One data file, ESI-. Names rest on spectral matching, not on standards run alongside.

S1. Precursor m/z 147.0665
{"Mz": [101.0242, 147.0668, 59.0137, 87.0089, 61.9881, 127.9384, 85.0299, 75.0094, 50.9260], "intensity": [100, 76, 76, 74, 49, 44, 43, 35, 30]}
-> Ion formula C6H11O4-; adduct and structure open. Retention 17.4 min. CE 40.
Peak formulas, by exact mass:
  59.0137 C2H3O2-
  75.0094 C2H3O3-
  85.0299 C4H5O2-
  87.0089 C3H3O3-
  101.0242 C4H5O3-
  147.0668 C6H11O4- precursor

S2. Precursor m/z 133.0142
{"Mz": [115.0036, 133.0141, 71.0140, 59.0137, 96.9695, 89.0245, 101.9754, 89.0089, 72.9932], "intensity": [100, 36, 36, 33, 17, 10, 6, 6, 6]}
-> Neutral formula C4H6O5 ([M-H]-); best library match Malic acid, SMILES O=C(O)CC(O)C(=O)O. Regioisomers cannot be ruled out by MS2. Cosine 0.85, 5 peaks. Retention 18.6 min. CE 40.
Peak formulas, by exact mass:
  59.0137 C2H3O2- acetate or sugar cross-ring ion
  71.0140 C3H3O2-
  72.9932 C2HO3-
  89.0245 C3H5O3-
  115.0036 C4H3O4-
  133.0141 C4H5O5- precursor

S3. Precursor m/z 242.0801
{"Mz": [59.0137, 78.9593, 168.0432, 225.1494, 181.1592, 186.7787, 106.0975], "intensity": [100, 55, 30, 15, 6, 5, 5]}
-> Ion formula C7H17NO6P-; adduct and structure open. Retention 14.6 min. CE 40.
Peak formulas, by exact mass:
  59.0137 C2H3O2-
  78.9593 O3P-
  168.0432 C4H11NO4P-

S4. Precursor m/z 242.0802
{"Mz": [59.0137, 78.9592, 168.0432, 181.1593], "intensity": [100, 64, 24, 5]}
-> Ion formula C7H17NO6P-; adduct and structure open. Retention 15.2 min. CE 40.
Peak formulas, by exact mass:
  59.0137 C2H3O2-
  78.9592 O3P-
  168.0432 C4H11NO4P-

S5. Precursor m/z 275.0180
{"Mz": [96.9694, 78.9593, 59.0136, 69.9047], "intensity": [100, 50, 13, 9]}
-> Ion formula C6H12O10P-; adduct and structure open. Retention 13.9 min. CE 40.
Peak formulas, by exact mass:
  59.0136 C2H3O2-
  78.9593 O3P-
  96.9694 H2O4P-

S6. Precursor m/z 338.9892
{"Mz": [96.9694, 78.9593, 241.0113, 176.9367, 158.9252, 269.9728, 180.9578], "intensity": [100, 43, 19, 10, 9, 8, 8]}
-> Ion C6H13O12P2-, likely [M-H]- of C6H14O12P2; structure open. Likely class: Organooxygen compounds. Retention 15.1 min. CE 40.
Possible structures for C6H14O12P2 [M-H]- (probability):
  Fosfructose, O=P(O)(O)OCC1OC(O)(COP(=O)(O)O)C(O)C1O 30%
  1,6-di-O-phosphono-fructose, O=C(COP(=O)(O)O)C(O)C(O)C(O)COP(=O)(O)O 14%
  Fructose 2,6-bisphosphate, O=P(O)(O)OCC1OC(CO)(OP(=O)(O)O)C(O)C1O 13%
  other 43%
Peak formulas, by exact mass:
  78.9593 O3P-
  96.9694 H2O4P-
  241.0113 C6H10O8P-

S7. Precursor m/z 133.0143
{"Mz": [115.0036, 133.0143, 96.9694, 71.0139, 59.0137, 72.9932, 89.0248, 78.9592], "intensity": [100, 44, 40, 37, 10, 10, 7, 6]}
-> Level 2: Malic acid | C4H6O5 | [M-H]- | O=C(O)C(O)CC(=O)O. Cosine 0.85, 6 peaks. Retention 14.4 min. CE 40.
Peak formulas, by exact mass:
  59.0137 C2H3O2- acetate or sugar cross-ring ion
  71.0139 C3H3O2-
  72.9932 C2HO3-
  89.0248 C3H5O3-
  115.0036 C4H3O4-
  133.0143 C4H5O5- precursor

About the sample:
Sample origin: Homo sapiens
Acquired on: Thermo Q Exactive Plus Orbitrap
Preparation in this study: CD163 magnetic bead isolation of myeloid cells, dried, reconstituted in 50% acetonitrile; HILIC XBridge Amide column, Q Exactive Plus, positive/negative polarity switching, m/z 70-850.
Run details: clinical group: glioblastoma; material: tumor-infiltrating myeloid cells; treatment: Tumor; chromatography: HILIC; Water''s Xbridge amide (100 x 3mm, 3.5 um)
Data set: Title: Myeloid cell-derived creatine in the hypoxic niche promotes glioblastoma growth
Repository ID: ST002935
